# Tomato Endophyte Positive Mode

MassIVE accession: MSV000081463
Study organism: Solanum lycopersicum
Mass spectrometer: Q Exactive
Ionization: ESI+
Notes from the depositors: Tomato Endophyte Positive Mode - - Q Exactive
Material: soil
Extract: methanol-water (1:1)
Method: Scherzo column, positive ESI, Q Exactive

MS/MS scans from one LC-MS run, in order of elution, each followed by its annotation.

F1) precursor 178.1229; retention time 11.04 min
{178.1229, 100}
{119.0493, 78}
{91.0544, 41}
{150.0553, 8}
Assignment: Ion formula C11H16NO+; adduct and structure open. Estimated probability 1.00.
Ranked candidates for C11H16NO [M]+: 12% [(E)-2-(4-hydroxyphenyl)ethenyl]-trimethylazanium, C[N+](C)(C)C=Cc1ccc(O)cc1; 10% trimethyl(phenacyl)azanium, C[N+](C)(C)CC(=O)c1ccccc1; 6% trimethyl-(4-methylbenzoyl)azanium, Cc1ccc(C(=O)[N+](C)(C)C)cc1; 5% (2-formylphenyl)methyl-trimethylazanium, C[N+](C)(C)Cc1ccccc1C=O; 67% something else
Annotated peaks: 91.0544 = C7H7+ loss of C4H9NO; 119.0493 = C8H7O+ loss of C3H9N; 178.1229 = C11H16NO+ precursor

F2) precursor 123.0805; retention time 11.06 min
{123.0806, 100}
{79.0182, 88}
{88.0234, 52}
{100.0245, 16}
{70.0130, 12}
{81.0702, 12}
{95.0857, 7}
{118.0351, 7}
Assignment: C8H11O+; most likely C8H10O as [M+H]+. No structure assigned. Estimated probability 0.96.
Annotated peaks: 79.0182 = C5H3O+ loss of C3H8; 81.0702 = C6H9+ loss of C2H2O; 95.0857 = C7H11+ loss of CO; 123.0806 = C8H11O+ precursor

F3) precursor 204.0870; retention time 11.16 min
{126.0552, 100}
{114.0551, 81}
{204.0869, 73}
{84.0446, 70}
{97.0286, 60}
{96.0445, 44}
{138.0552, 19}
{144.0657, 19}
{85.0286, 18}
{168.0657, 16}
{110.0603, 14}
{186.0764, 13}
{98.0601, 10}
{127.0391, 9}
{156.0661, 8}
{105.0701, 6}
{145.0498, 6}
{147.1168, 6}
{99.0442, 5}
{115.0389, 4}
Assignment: Ion formula C8H14NO5+; adduct and structure open. Class: Organooxygen compounds. Estimated probability 1.00.
Annotated peaks: 84.0446 = C4H6NO+; 85.0286 = C4H5O2+; 96.0445 = C5H6NO+; 97.0286 = C5H5O2+; 98.0601 = C5H8NO+; 99.0442 = C5H7O2+; 110.0603 = C6H8NO+ loss of C2H6O4; 114.0551 = C5H8NO2+ loss of C3H6O3; 115.0389 = C5H7O3+ loss of C3H7NO2; 126.0552 = C6H8NO2+ loss of C2H6O3; 127.0391 = C6H7O3+ loss of C2H7NO2; 138.0552 = C7H8NO2+ loss of CH6O3; 144.0657 = C6H10NO3+ loss of C2H4O2; 145.0498 = C6H9O4+ loss of C2H5NO; 156.0661 = C7H10NO3+ loss of CH4O2; 168.0657 = C8H10NO3+ loss of 2 H2O; 186.0764 = C8H12NO4+ loss of H2O; 204.0869 = C8H14NO5+ precursor

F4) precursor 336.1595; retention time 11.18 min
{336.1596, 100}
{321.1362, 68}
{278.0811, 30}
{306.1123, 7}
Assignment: C21H22NO3+; most likely C21H21NO3 as [M+H]+. No structure assigned. Estimated probability 0.89.
Ranked candidates for C21H21NO3 [M+H]+: 7% 6-methoxy-3,3,5,12-tetramethylpyrano[2,3-c]acridin-7-one, COc1c(C)c2c(c3c1c(=O)c1ccccc1n3C)C=CC(C)(C)O2; 3% COc1c(C)ccc2oc(=O)c3c4c(ccc3c12)NC(C)(C)C=C4C; 90% something else
Annotated peaks: 278.0811 = C17H12NO3+ loss of C4H10; 306.1123 = C19H16NO3+ loss of C2H6; 321.1362 = C20H19NO3+•; 336.1596 = C21H22NO3+ precursor

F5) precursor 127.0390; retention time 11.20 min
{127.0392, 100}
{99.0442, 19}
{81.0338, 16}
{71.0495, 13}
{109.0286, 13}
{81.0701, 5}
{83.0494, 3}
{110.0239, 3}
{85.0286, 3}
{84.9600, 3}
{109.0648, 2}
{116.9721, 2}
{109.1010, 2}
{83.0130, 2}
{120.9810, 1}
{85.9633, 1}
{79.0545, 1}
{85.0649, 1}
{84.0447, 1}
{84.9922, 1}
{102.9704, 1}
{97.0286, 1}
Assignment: Ion formula C6H7O3+; adduct and structure open. Estimated probability 1.00.
Annotated peaks: 71.0495 = C4H7O+ loss of C2O2; 81.0338 = C5H5O+ loss of CH2O2; 83.0130 = C4H3O2+ loss of C2H4O; 83.0494 = C5H7O+ loss of CO2; 84.9922 = C3HO3+ loss of C3H6; 85.0286 = C4H5O2+ loss of C2H2O; 97.0286 = C5H5O2+ loss of CH2O; 99.0442 = C5H7O2+ loss of CO; 109.0286 = C6H5O2+ loss of H2O; 127.0392 = C6H7O3+ precursor

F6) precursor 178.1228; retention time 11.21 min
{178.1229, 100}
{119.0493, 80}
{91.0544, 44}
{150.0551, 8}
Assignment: Ion formula C11H16NO+; adduct and structure open. Estimated probability 1.00.
Ranked candidates for C11H16NO [M]+: 12% [(E)-2-(4-hydroxyphenyl)ethenyl]-trimethylazanium, C[N+](C)(C)C=Cc1ccc(O)cc1; 10% trimethyl(phenacyl)azanium, C[N+](C)(C)CC(=O)c1ccccc1; 6% trimethyl-(4-methylbenzoyl)azanium, Cc1ccc(C(=O)[N+](C)(C)C)cc1; 5% (2-formylphenyl)methyl-trimethylazanium, C[N+](C)(C)Cc1ccccc1C=O; 67% something else
Annotated peaks: 91.0544 = C7H7+ loss of C4H9NO; 119.0493 = C8H7O+ loss of C3H9N; 178.1229 = C11H16NO+ precursor

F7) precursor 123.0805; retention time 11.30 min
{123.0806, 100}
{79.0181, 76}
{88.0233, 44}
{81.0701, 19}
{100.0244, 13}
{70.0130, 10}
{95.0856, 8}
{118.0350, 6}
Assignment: C8H11O+; most likely C8H10O as [M+H]+. No structure assigned. Estimated probability 0.99.
Ranked candidates for C8H10O [M+H]+: 7% 4-Ethylphenol, CCc1ccc(O)cc1; 5% 1-Phenylethanol, CC(O)c1ccccc1; 4% 2-Methylbenzyl alcohol, Cc1ccccc1CO; 3% 2,6-Xylenol, Cc1cccc(C)c1O; 81% something else
Annotated peaks: 79.0181 = C5H3O+ loss of C3H8; 81.0701 = C6H9+ loss of C2H2O; 95.0856 = C7H11+ loss of CO; 123.0806 = C8H11O+ precursor

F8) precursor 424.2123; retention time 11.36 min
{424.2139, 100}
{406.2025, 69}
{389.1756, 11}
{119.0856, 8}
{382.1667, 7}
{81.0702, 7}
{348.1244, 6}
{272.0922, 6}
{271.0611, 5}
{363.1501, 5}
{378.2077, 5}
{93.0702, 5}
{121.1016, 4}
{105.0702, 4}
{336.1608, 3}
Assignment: Tentative composition C25H30NO5+. Estimated probability 0.50.
Annotated peaks: 81.0702 = C6H9+; 93.0702 = C7H9+; 105.0702 = C8H9+; 119.0856 = C9H11+; 121.1016 = C9H13+; 271.0611 = C15H11O5+; 272.0922 = C15H14NO4+; 336.1608 = C21H22NO3+ loss of C4H8O2; 378.2077 = C24H28NO3+ loss of CH2O2; 382.1667 = C22H24NO5+ loss of C3H6; 389.1756 = C25H25O4+ loss of H2O + NH3; 406.2025 = C25H28NO4+ loss of H2O; 424.2139 = C25H30NO5+ precursor

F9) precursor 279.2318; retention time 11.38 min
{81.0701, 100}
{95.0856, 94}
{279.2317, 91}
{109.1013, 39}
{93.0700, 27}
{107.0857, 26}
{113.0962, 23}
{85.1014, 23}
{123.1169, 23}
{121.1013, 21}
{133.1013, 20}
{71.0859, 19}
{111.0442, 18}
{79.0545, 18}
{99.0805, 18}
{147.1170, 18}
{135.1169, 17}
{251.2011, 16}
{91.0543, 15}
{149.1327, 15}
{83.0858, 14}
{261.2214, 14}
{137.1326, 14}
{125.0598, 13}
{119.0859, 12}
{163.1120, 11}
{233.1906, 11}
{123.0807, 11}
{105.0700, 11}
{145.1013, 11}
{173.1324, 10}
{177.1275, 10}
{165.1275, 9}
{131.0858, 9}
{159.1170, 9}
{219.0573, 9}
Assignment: Ion formula C18H31O2+; adduct and structure open. Estimated probability 1.00.
Annotated peaks: 71.0859 = C5H11+; 79.0545 = C6H7+; 81.0701 = C6H9+; 83.0858 = C6H11+; 85.1014 = C6H13+; 91.0543 = C7H7+; 93.0700 = C7H9+; 95.0856 = C7H11+; 99.0805 = C6H11O+; 105.0700 = C8H9+; 107.0857 = C8H11+; 109.1013 = C8H13+; 111.0442 = C6H7O2+; 113.0962 = C7H13O+; 119.0859 = C9H11+; 121.1013 = C9H13+; 123.0807 = C8H11O+; 123.1169 = C9H15+; 125.0598 = C7H9O2+; 131.0858 = C10H11+; 133.1013 = C10H13+; 135.1169 = C10H15+; 137.1326 = C10H17+; 145.1013 = C11H13+; 147.1170 = C11H15+; 149.1327 = C11H17+; 163.1120 = C11H15O+; 165.1275 = C11H17O+; 177.1275 = C12H17O+; 233.1906 = C16H25O+ loss of C2H6O; 251.2011 = C16H27O2+ loss of C2H4; 261.2214 = C18H29O+ loss of H2O; 279.2317 = C18H31O2+ precursor

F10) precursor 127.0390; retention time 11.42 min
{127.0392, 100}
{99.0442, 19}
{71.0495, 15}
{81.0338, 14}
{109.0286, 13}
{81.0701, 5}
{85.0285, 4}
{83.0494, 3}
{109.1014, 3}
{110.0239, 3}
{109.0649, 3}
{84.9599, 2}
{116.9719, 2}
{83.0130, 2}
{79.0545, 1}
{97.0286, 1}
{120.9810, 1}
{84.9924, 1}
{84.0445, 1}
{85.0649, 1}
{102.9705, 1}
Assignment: Ion formula C6H7O3+; adduct and structure open. Estimated probability 1.00.
Annotated peaks: 71.0495 = C4H7O+ loss of C2O2; 81.0338 = C5H5O+ loss of CH2O2; 83.0130 = C4H3O2+ loss of C2H4O; 83.0494 = C5H7O+ loss of CO2; 84.9924 = C3HO3+ loss of C3H6; 85.0285 = C4H5O2+ loss of C2H2O; 97.0286 = C5H5O2+ loss of CH2O; 99.0442 = C5H7O2+ loss of CO; 109.0286 = C6H5O2+ loss of H2O; 127.0392 = C6H7O3+ precursor

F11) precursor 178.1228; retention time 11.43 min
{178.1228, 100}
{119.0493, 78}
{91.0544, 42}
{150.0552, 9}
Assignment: Ion formula C11H16NO+; adduct and structure open. Estimated probability 1.00.
Ranked candidates for C11H16NO [M]+: 12% [(E)-2-(4-hydroxyphenyl)ethenyl]-trimethylazanium, C[N+](C)(C)C=Cc1ccc(O)cc1; 10% trimethyl(phenacyl)azanium, C[N+](C)(C)CC(=O)c1ccccc1; 6% trimethyl-(4-methylbenzoyl)azanium, Cc1ccc(C(=O)[N+](C)(C)C)cc1; 5% (2-formylphenyl)methyl-trimethylazanium, C[N+](C)(C)Cc1ccccc1C=O; 67% something else
Annotated peaks: 91.0544 = C7H7+ loss of C4H9NO; 119.0493 = C8H7O+ loss of C3H9N; 178.1228 = C11H16NO+ precursor

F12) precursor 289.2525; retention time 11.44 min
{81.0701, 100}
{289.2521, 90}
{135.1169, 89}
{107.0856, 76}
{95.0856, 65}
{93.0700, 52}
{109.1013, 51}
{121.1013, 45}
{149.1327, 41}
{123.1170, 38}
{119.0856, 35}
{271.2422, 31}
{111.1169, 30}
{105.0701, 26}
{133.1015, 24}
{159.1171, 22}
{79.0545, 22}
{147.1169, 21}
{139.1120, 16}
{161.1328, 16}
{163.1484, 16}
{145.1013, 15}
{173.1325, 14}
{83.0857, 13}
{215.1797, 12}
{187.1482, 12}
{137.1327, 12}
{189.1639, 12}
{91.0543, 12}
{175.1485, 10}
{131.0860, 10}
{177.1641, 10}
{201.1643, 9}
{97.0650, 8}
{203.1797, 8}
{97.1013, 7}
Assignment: Ion formula C20H33O+; adduct and structure open. Estimated probability 1.00.
Annotated peaks: 79.0545 = C6H7+; 81.0701 = C6H9+; 83.0857 = C6H11+; 91.0543 = C7H7+; 93.0700 = C7H9+; 95.0856 = C7H11+; 97.0650 = C6H9O+; 97.1013 = C7H13+; 105.0701 = C8H9+; 107.0856 = C8H11+; 109.1013 = C8H13+; 111.1169 = C8H15+; 119.0856 = C9H11+; 121.1013 = C9H13+; 123.1170 = C9H15+; 131.0860 = C10H11+; 133.1015 = C10H13+; 135.1169 = C10H15+; 137.1327 = C10H17+; 139.1120 = C9H15O+; 145.1013 = C11H13+; 147.1169 = C11H15+; 149.1327 = C11H17+; 159.1171 = C12H15+; 161.1328 = C12H17+; 163.1484 = C12H19+; 173.1325 = C13H17+; 175.1485 = C13H19+; 177.1641 = C13H21+; 187.1482 = C14H19+; 189.1639 = C14H21+; 201.1643 = C15H21+ loss of C5H12O; 203.1797 = C15H23+ loss of C5H10O; 215.1797 = C16H23+ loss of C4H10O; 271.2422 = C20H31+ loss of H2O; 289.2521 = C20H33O+ precursor

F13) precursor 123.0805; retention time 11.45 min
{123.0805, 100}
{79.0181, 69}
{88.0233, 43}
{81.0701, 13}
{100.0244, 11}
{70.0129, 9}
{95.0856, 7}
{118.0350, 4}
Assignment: C8H11O+; most likely C8H10O as [M+H]+. No structure assigned. Estimated probability 0.99.
Ranked candidates for C8H10O [M+H]+: 13% 4-Ethylphenol, CCc1ccc(O)cc1; 5% 1-Phenylethanol, CC(O)c1ccccc1; 4% 2-Methylbenzyl alcohol, Cc1ccccc1CO; 3% 2,6-Xylenol, Cc1cccc(C)c1O; 75% something else
Annotated peaks: 79.0181 = C5H3O+ loss of C3H8; 81.0701 = C6H9+ loss of C2H2O; 95.0856 = C7H11+ loss of CO; 123.0805 = C8H11O+ precursor

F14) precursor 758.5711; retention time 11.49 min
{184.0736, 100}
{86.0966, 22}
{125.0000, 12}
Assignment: Level 3: PC 34:2 | C42H80NO8P | [M+H]+. Sum composition; the individual chains are not resolved.
Annotated peaks: 86.0966 = C5H12N+; 125.0000 = C2H6O4P+; 184.0736 = C5H15NO4P+

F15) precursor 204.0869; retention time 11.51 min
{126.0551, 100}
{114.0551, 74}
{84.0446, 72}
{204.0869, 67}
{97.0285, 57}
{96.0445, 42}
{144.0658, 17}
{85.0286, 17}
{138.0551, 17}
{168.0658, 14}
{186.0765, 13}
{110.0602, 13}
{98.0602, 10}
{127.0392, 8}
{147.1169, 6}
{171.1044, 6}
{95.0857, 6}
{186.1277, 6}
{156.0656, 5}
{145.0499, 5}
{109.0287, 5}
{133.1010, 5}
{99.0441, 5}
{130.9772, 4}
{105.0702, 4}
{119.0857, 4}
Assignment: Ion formula C8H14NO5+; adduct and structure open. Class: Organooxygen compounds. Estimated probability 1.00.
Annotated peaks: 84.0446 = C4H6NO+; 85.0286 = C4H5O2+; 95.0857 = C7H11+; 96.0445 = C5H6NO+; 97.0285 = C5H5O2+; 98.0602 = C5H8NO+; 99.0441 = C5H7O2+; 109.0287 = C6H5O2+ loss of C2H9NO3; 110.0602 = C6H8NO+ loss of C2H6O4; 114.0551 = C5H8NO2+ loss of C3H6O3; 126.0551 = C6H8NO2+ loss of C2H6O3; 127.0392 = C6H7O3+ loss of C2H7NO2; 138.0551 = C7H8NO2+ loss of CH6O3; 144.0658 = C6H10NO3+ loss of C2H4O2; 145.0499 = C6H9O4+ loss of C2H5NO; 156.0656 = C7H10NO3+ loss of CH4O2; 168.0658 = C8H10NO3+ loss of 2 H2O; 186.0765 = C8H12NO4+ loss of H2O; 204.0869 = C8H14NO5+ precursor

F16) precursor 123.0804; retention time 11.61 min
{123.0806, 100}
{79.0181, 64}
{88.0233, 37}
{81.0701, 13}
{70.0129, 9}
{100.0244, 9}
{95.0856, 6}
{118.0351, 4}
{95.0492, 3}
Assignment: C8H11O+; most likely C8H10O as [M+H]+. No structure assigned. Estimated probability 0.99.
Ranked candidates for C8H10O [M+H]+: 13% 4-Ethylphenol, CCc1ccc(O)cc1; 5% 1-Phenylethanol, CC(O)c1ccccc1; 4% 2-Methylbenzyl alcohol, Cc1ccccc1CO; 3% 2,6-Xylenol, Cc1cccc(C)c1O; 75% something else
Annotated peaks: 79.0181 = C5H3O+ loss of C3H8; 81.0701 = C6H9+ loss of C2H2O; 95.0492 = C6H7O+ loss of C2H4; 95.0856 = C7H11+ loss of CO; 123.0806 = C8H11O+ precursor

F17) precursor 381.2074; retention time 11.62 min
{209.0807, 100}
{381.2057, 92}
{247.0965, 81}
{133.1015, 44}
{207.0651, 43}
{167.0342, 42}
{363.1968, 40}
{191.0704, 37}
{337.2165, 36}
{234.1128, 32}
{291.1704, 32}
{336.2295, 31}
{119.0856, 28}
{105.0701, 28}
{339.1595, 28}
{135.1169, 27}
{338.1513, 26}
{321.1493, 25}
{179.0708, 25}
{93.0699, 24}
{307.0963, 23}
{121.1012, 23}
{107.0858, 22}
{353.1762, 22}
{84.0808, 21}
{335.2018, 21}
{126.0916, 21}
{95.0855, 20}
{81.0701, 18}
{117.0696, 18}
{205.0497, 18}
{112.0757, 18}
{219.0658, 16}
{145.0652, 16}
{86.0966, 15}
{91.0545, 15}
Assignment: Level 4: C24H29O4+.
Annotated peaks: 81.0701 = C6H9+; 91.0545 = C7H7+; 93.0699 = C7H9+; 95.0855 = C7H11+; 105.0701 = C8H9+; 107.0858 = C8H11+; 117.0696 = C9H9+; 119.0856 = C9H11+; 121.1012 = C9H13+; 133.1015 = C10H13+; 135.1169 = C10H15+; 145.0652 = C10H9O+; 167.0342 = C8H7O4+; 179.0708 = C10H11O3+; 191.0704 = C11H11O3+; 205.0497 = C11H9O4+; 207.0651 = C11H11O4+; 209.0807 = C11H13O4+; 219.0658 = C12H11O4+; 247.0965 = C14H15O4+; 321.1493 = C21H21O3+ loss of C3H8O; 335.2018 = C23H27O2+ loss of CH2O2; 337.2165 = C23H29O2+ loss of CO2; 338.1513 = C21H22O4+•; 339.1595 = C21H23O4+ loss of C3H6; 353.1762 = C22H25O4+ loss of C2H4; 363.1968 = C24H27O3+ loss of H2O; 381.2057 = C24H29O4+ precursor

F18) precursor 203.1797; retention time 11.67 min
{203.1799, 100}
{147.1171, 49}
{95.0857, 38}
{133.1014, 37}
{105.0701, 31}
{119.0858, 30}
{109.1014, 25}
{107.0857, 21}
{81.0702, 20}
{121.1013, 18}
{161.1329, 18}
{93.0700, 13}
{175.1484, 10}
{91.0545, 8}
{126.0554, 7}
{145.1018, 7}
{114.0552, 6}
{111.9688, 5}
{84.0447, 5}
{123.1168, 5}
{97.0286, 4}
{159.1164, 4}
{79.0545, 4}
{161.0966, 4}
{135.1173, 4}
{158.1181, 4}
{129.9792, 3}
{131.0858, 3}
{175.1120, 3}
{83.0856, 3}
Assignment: Ion formula C15H23+; adduct and structure open. Estimated probability 1.00.
Annotated peaks: 79.0545 = C6H7+; 81.0702 = C6H9+; 83.0856 = C6H11+; 91.0545 = C7H7+; 93.0700 = C7H9+; 95.0857 = C7H11+; 105.0701 = C8H9+ loss of C7H14; 107.0857 = C8H11+ loss of C7H12; 109.1014 = C8H13+ loss of C7H10; 119.0858 = C9H11+ loss of C6H12; 121.1013 = C9H13+ loss of C6H10; 123.1168 = C9H15+ loss of C6H8; 131.0858 = C10H11+ loss of C5H12; 133.1014 = C10H13+ loss of C5H10; 135.1173 = C10H15+ loss of C5H8; 145.1018 = C11H13+ loss of C4H10; 147.1171 = C11H15+ loss of C4H8; 159.1164 = C12H15+ loss of C3H8; 161.1329 = C12H17+ loss of C3H6; 175.1484 = C13H19+ loss of C2H4; 203.1799 = C15H23+ precursor
